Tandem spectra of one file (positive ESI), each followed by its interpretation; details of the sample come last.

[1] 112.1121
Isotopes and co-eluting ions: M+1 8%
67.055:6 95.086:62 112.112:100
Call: Ion formula C7H14N+; adduct and structure open. (p = 1.00). It comes off at 3.6 min. CE 35.
Peak formulas, by exact mass: 67.055 = C5H7+ (loss of C2H7N) | 95.086 = C7H11+ (loss of NH3) | 112.112 = precursor

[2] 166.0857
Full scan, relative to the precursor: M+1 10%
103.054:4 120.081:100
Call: C9H11NO2, seen as [M+H]+; assigned to Phenylalanine, NC(Cc1ccccc1)C(=O)O. Likely class: Carboxylic acids and derivatives. (p = 0.94). It comes off at 3.9 min. CE 35.
Peak formulas, by exact mass: 103.054 = C8H7+ (loss of CH5NO2) | 120.081 = C8H10N+ phenylalanine immonium
Chance of each structure for C9H11NO2 [M+H]+: Phenylalanine, NC(Cc1ccccc1)C(=O)O (94%) | other (6%)

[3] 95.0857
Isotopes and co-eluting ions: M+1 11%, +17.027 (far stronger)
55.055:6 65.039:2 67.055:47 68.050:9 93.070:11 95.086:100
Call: Ion formula C7H11+; adduct and structure open. (p = 0.99). It comes off at 3.5 min. CE 35.
Peak formulas, by exact mass: 55.055 = C4H7+ (loss of C3H4) | 65.039 = C5H5+ (loss of C2H6) | 67.055 = C5H7+ (loss of C2H4) | 95.086 = precursor

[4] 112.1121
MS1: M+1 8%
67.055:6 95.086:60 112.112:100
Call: Ion formula C7H14N+; adduct and structure open. (p = 1.00). It comes off at 4.0 min. CE 35.
Peak formulas, by exact mass: 67.055 = C5H7+ (loss of C2H7N) | 95.086 = C7H11+ (loss of NH3) | 112.112 = precursor

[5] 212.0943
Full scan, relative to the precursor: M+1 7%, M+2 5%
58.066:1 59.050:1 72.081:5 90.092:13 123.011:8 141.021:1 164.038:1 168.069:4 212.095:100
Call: Ion formula C7H18NO4S+; adduct and structure open. Likely class: Organic sulfonic acids and derivatives. (p = 1.00). It comes off at 4.2 min. CE 35.
Peak formulas, by exact mass: 58.066 = C3H8N+ | 59.050 = C3H7O+ | 72.081 = C4H10N+ | 90.092 = C4H12NO+ | 123.011 = C3H7O3S+ (loss of C4H11NO) | 141.021 = C3H9O4S+ (loss of C4H9N) | 164.038 = C5H10NO3S+ (loss of C2H8O) | 168.069 = C5H14NO3S+ (loss of C2H4O) | 212.095 = precursor

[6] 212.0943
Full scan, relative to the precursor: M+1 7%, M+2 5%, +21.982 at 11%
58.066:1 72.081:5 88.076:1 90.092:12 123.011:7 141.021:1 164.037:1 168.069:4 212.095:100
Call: Ion formula C7H18NO4S+; adduct and structure open. Likely class: Organic sulfonic acids and derivatives. (p = 1.00). It comes off at 3.8 min. CE 35.
Peak formulas, by exact mass: 58.066 = C3H8N+ | 72.081 = C4H10N+ | 88.076 = C4H10NO+ | 90.092 = C4H12NO+ | 123.011 = C3H7O3S+ (loss of C4H11NO) | 141.021 = C3H9O4S+ (loss of C4H9N) | 164.037 = C5H10NO3S+ (loss of C2H8O) | 168.069 = C5H14NO3S+ (loss of C2H4O) | 212.095 = precursor

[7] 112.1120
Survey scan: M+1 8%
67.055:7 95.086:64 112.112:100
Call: Ion formula C7H14N+; adduct and structure open. (p = 1.00). It comes off at 4.4 min. CE 35.
Peak formulas, by exact mass: 67.055 = C5H7+ (loss of C2H7N) | 95.086 = C7H11+ (loss of NH3) | 112.112 = precursor

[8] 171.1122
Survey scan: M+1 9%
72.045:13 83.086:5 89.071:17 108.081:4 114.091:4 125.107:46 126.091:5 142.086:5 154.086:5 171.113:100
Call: Ion formula C8H15N2O2+; adduct and structure open. (p = 0.99). It comes off at 4.4 min. CE 35.
Peak formulas, by exact mass: 72.045 = C3H6NO+ (loss of C5H9NO) | 83.086 = C6H11+ (loss of C2H4N2O2) | 89.071 = C3H9N2O+ (loss of C5H6O) | 108.081 = C7H10N+ (loss of CH5NO2) | 114.091 = C6H12NO+ (loss of C2H3NO) | 125.107 = C7H13N2+ (loss of CH2O2) | 126.091 = C7H12NO+ (loss of CH3NO) | 142.086 = C7H12NO2+ (loss of CH3N) | 154.086 = C8H12NO2+ (loss of NH3) | 171.113 = precursor

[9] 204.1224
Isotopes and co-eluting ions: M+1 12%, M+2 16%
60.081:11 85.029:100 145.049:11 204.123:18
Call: Ion formula C9H18NO4+; adduct and structure open. Likely class: Carboxylic acids and derivatives. (p = 1.00). It comes off at 4.5 min. CE 35.
Peak formulas, by exact mass: 60.081 = C3H10N+ | 85.029 = C4H5O2+ | 145.049 = C6H9O4+ (loss of C3H9N) | 204.123 = precursor

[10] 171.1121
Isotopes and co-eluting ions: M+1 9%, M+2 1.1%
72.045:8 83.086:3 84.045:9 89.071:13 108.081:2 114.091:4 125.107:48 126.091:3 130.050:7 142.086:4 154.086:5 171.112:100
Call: Ion formula C8H15N2O2+; adduct and structure open. (p = 0.99). It comes off at 4.1 min. CE 35.
Peak formulas, by exact mass: 72.045 = C3H6NO+ (loss of C5H9NO) | 83.086 = C6H11+ (loss of C2H4N2O2) | 84.045 = C4H6NO+ (loss of C4H9NO) | 89.071 = C3H9N2O+ (loss of C5H6O) | 108.081 = C7H10N+ (loss of CH5NO2) | 114.091 = C6H12NO+ (loss of C2H3NO) | 125.107 = C7H13N2+ (loss of CH2O2) | 126.091 = C7H12NO+ (loss of CH3NO) | 142.086 = C7H12NO2+ (loss of CH3N) | 154.086 = C8H12NO2+ (loss of NH3) | 171.112 = precursor

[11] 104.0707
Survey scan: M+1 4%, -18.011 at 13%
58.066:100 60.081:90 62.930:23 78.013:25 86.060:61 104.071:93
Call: Ion formula C4H10NO2+; adduct and structure open. (p = 0.97). It comes off at 3.8 min. CE 35.
Peak formulas, by exact mass: 58.066 = C3H8N+ (loss of CH2O2) | 60.081 = C3H10N+ (loss of CO2) | 86.060 = C4H8NO+ (loss of H2O) | 104.071 = precursor

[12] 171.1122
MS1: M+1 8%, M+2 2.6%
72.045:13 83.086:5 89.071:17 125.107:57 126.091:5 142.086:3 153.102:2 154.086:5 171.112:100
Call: Ion formula C8H15N2O2+; adduct and structure open. (p = 0.99). It comes off at 3.5 min. CE 35.
Peak formulas, by exact mass: 72.045 = C3H6NO+ (loss of C5H9NO) | 83.086 = C6H11+ (loss of C2H4N2O2) | 89.071 = C3H9N2O+ (loss of C5H6O) | 125.107 = C7H13N2+ (loss of CH2O2) | 126.091 = C7H12NO+ (loss of CH3NO) | 142.086 = C7H12NO2+ (loss of CH3N) | 153.102 = C8H13N2O+ (loss of H2O) | 154.086 = C8H12NO2+ (loss of NH3) | 171.112 = precursor

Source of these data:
Organism: Mus musculus
Mass spectrometer: Thermo Q Exactive Orbitrap
Method: HILIC, polarity switching, 13C-glucose tracing
Genotype: Akita (diabetic dam)
Material: placenta
Sample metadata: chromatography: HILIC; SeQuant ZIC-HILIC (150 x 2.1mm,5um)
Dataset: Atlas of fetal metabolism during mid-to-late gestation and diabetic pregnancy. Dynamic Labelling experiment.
